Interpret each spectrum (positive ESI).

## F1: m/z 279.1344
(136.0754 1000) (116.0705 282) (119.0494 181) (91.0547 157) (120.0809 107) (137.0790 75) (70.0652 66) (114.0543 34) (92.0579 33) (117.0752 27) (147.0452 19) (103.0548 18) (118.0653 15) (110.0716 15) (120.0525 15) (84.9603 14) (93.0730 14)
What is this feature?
Neutral formula C14H18N2O4 ([M+H]+); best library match tyrosyl-proline, SMILES NC(Cc1ccc(O)cc1)C(=O)N1CCCC1C(=O)O. Compound class: Carboxylic acids and derivatives. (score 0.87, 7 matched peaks). RT = 0.7 min.
Peaks: 147.0452 = C9H7O2+ (C5H12N2O2 lost); 136.0754 = C8H10NO+ tyrosine immonium; 119.0494 = C8H7O+ (C6H12N2O3 lost); 118.0653 = C8H8N+ (C6H11NO4 lost); 116.0705 = C5H10NO2+ (C9H9NO2 lost); 114.0543 = C5H8NO2+ (C9H11NO2 lost); 91.0547 = C7H7+ benzyl/tropylium; 70.0652 = C4H8N+ pyrrolinium (proline/pyrrolidine immonium)

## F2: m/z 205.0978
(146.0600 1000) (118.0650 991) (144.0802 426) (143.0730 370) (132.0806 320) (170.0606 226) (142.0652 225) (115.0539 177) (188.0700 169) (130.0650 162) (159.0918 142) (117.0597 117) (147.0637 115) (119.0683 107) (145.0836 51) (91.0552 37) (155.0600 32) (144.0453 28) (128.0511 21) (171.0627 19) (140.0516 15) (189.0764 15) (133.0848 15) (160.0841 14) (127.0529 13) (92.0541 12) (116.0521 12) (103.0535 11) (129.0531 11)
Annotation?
C11H12N2O2, seen as [M+H]+. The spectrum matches Tryptophan, NC(Cc1c[nH]c2ccccc12)C(=O)O (MSI level 2). Belongs to Organoheterocyclic compounds / Indoles and derivatives. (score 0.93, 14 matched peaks). RT = 0.9 min.
Peaks: 188.0700 = C11H10NO2+ (NH3 lost); 170.0606 = C11H8NO+ (H2O + NH3 lost); 159.0918 = C10H11N2+ tryptophan immonium; 146.0600 = C9H8NO+ (C2H5NO lost); 144.0802 = C10H10N+ (CH3NO2 lost); 142.0652 = C10H8N+ (CH5NO2 lost); 132.0806 = C9H10N+ (C2H3NO2 lost); 130.0650 = C9H8N+ indolylmethyl (quinolinium); 118.0650 = C8H8N+ (C3H5NO2 lost); 115.0539 = C9H7+ (C2H6N2O2 lost); 91.0552 = C7H7+ (C4H6N2O2 lost)

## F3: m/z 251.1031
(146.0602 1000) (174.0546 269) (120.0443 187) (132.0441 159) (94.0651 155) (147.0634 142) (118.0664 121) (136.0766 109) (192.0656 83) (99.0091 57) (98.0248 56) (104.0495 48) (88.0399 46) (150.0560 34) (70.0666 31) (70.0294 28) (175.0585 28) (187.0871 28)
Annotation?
C12H14N2O4, [M+H]+: CC(=O)NC(CC(=O)c1ccccc1N)C(=O)O or an isomer (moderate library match). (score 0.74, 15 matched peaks). RT = 2.7 min.
Peaks: 192.0656 = C10H10NO3+ (C2H5NO lost); 174.0546 = C10H8NO2+ (C2H7NO2 lost); 150.0560 = C8H8NO2+ (C4H7NO2 lost); 146.0602 = C9H8NO+ (C3H7NO3 lost); 136.0766 = C8H10NO+ (C4H5NO3 lost); 132.0441 = C8H6NO+ (C4H9NO3 lost); 120.0443 = C7H6NO+ (C5H9NO3 lost); 104.0495 = C7H6N+ (C5H9NO4 lost); 99.0091 = C4H3O3+ (C8H12N2O lost); 98.0248 = C4H4NO2+ (C8H11NO2 lost); 94.0651 = C6H8N+ (C6H7NO4 lost); 88.0399 = C3H6NO2+ (C9H9NO2 lost); 70.0294 = C3H4NO+ (C9H11NO3 lost)

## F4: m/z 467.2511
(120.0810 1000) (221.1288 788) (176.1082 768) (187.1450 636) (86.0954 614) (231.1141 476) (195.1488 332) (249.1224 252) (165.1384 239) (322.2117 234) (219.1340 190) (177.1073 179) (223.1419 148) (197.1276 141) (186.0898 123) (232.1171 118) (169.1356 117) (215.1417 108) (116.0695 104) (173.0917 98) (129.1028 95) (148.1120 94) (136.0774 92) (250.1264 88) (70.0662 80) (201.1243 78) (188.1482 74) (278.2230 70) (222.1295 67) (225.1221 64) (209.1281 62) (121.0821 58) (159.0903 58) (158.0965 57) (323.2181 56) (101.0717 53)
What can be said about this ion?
C22H35N4O7+; most likely C22H34N4O7 as [M+H]+. No structure assigned. Class: Polypeptides. (p = 0.98). RT = 2.9 min.
Chance of each structure for C22H34N4O7 [M+H]+: CC(C)CC(NC(=O)C(NC(=O)C(N)Cc1ccccc1)C(C)O)C(=O)NC(CO)C(=O)O (in silico): 0.16; CCC(C)C(NC(=O)C(NC(=O)C(N)Cc1ccccc1)C(C)O)C(=O)NC(CO)C(=O)O (in silico): 0.07; other: 0.77
Peaks: 278.2230 = C16H28N3O+ (C6H7NO6 lost); 231.1141 = C13H15N2O2+; 223.1419 = C7H19N4O4+; 221.1288 = C12H17N2O2+; 219.1340 = C9H19N2O4+; 215.1417 = C10H19N2O3+; 209.1281 = C11H17N2O2+; 201.1243 = C9H17N2O3+; 197.1276 = C10H17N2O2+; 195.1488 = C11H19N2O+; 187.1450 = C9H19N2O2+; 176.1082 = C11H14NO+; 173.0917 = C7H13N2O3+; 169.1356 = C9H17N2O+; 165.1384 = C10H17N2+; 158.0965 = C11H12N+; 148.1120 = C10H14N+; 136.0774 = C8H10NO+; 129.1028 = C6H13N2O+; 120.0810 = C8H10N+; 101.0717 = C4H9N2O+; 86.0954 = C5H12N+; 70.0662 = C4H8N+

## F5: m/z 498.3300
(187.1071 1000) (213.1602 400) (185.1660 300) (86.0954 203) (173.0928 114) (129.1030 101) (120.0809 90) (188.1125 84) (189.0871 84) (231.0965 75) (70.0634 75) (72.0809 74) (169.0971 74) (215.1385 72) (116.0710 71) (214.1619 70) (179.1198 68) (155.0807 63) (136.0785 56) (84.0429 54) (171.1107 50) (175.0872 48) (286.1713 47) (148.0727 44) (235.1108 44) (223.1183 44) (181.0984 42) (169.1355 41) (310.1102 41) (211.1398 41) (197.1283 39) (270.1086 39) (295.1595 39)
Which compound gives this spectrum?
C24H44N5O6+; most likely C24H43N5O6 as [M+H]+. No structure assigned. Class: Polypeptides. (p = 0.90). RT = 3.0 min.
Peaks: 286.1713 = C8H24N5O6+; 213.1602 = C11H21N2O2+; 211.1398 = C6H19N4O4+; 189.0871 = C7H13N2O4+; 185.1660 = C10H21N2O+; 181.0984 = C9H13N2O2+; 179.1198 = C10H15N2O+; 175.0872 = C10H11N2O+; 173.0928 = C7H13N2O3+; 169.1355 = C9H17N2O+; 169.0971 = C8H13N2O2+; 148.0727 = C4H10N3O3+; 129.1030 = C6H13N2O+; 120.0809 = C8H10N+; 116.0710 = C5H10NO2+; 86.0954 = C5H12N+; 72.0809 = C4H10N+

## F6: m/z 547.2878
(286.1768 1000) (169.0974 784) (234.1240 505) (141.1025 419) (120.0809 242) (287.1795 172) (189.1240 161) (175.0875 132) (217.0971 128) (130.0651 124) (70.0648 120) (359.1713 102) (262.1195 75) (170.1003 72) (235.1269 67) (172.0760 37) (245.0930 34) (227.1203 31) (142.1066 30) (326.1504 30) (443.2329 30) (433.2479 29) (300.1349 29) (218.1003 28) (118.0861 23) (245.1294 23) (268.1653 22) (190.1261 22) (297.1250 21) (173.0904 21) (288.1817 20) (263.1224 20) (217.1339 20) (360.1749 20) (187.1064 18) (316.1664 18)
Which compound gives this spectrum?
C26H39N6O7+; most likely C26H38N6O7 as [M+H]+. No structure assigned. Class: Polypeptides. (p = 0.99). RT = 3.2 min.
Chance of each structure for C26H38N6O7 [M+H]+: CC(NC(=O)C1CCCN1C(=O)C(Cc1ccccc1)NC(=O)C(N)CC(N)=O)C(=O)NC(C(=O)O)C(C)C (in silico): 0.23; other: 0.77
Peaks: 286.1768 = C13H24N3O4+; 262.1195 = C13H16N3O3+; 234.1240 = C12H16N3O2+; 217.0971 = C12H13N2O2+; 189.1240 = C8H17N2O3+; 175.0875 = C10H11N2O+; 169.0974 = C8H13N2O2+; 141.1025 = C7H13N2O+; 130.0651 = C9H8N+; 120.0809 = C8H10N+; 70.0648 = C4H8N+

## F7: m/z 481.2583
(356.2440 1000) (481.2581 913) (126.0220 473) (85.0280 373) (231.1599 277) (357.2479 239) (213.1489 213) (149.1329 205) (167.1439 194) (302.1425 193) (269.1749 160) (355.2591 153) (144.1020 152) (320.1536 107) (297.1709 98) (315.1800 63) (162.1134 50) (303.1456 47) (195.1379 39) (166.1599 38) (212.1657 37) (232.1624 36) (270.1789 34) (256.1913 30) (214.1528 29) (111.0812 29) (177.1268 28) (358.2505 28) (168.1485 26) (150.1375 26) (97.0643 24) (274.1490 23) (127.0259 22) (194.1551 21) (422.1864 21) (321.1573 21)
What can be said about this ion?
C21H41N2O8S+; most likely C21H40N2O8S as [M+H]+. No structure assigned. Class: Fatty Acyls. (p = 0.96). RT = 3.6 min.
Chance of each structure for C21H40N2O8S [M+H]+: C[N+](C)(C)CC(CC(=O)[O-])OC(=O)CCCCCCCCCCC(=O)NCCS(=O)(=O)O (in silico): 0.22; other: 0.78
Peaks: 481.2581 = precursor; 356.2440 = C19H34NO5+ (C2H7NO3S lost); 355.2591 = C19H35N2O4+ (C2H6O4S lost); 320.1536 = C14H26NO5S+ (C7H15NO3 lost); 302.1425 = C14H24NO4S+ (C7H17NO4 lost); 297.1709 = C16H25O5+ (C5H16N2O3S lost); 269.1749 = C15H25O4+; 231.1599 = C12H23O4+; 213.1489 = C12H21O3+; 167.1439 = C11H19O+; 162.1134 = C7H16NO3+; 149.1329 = C11H17+; 144.1020 = C7H14NO2+; 126.0220 = C2H8NO3S+; 85.0280 = C4H5O2+

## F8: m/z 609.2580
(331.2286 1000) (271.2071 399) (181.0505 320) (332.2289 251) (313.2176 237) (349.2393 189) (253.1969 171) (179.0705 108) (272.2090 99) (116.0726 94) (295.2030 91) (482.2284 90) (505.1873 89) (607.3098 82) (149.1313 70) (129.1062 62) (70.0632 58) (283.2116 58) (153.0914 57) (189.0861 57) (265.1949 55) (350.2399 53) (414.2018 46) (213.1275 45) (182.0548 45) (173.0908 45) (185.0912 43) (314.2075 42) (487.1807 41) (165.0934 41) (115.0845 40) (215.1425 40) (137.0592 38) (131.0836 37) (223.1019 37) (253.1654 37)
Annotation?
Unknown. RT = 3.6 min

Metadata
Organism or sample type: Acinonyx jubatus
Instrument: maXis
Treatment: diet transition phase 3
Material: feces
Extract: 50% methanol
Method: C18 UHPLC, maXis Q-TOF, positive mode
Project: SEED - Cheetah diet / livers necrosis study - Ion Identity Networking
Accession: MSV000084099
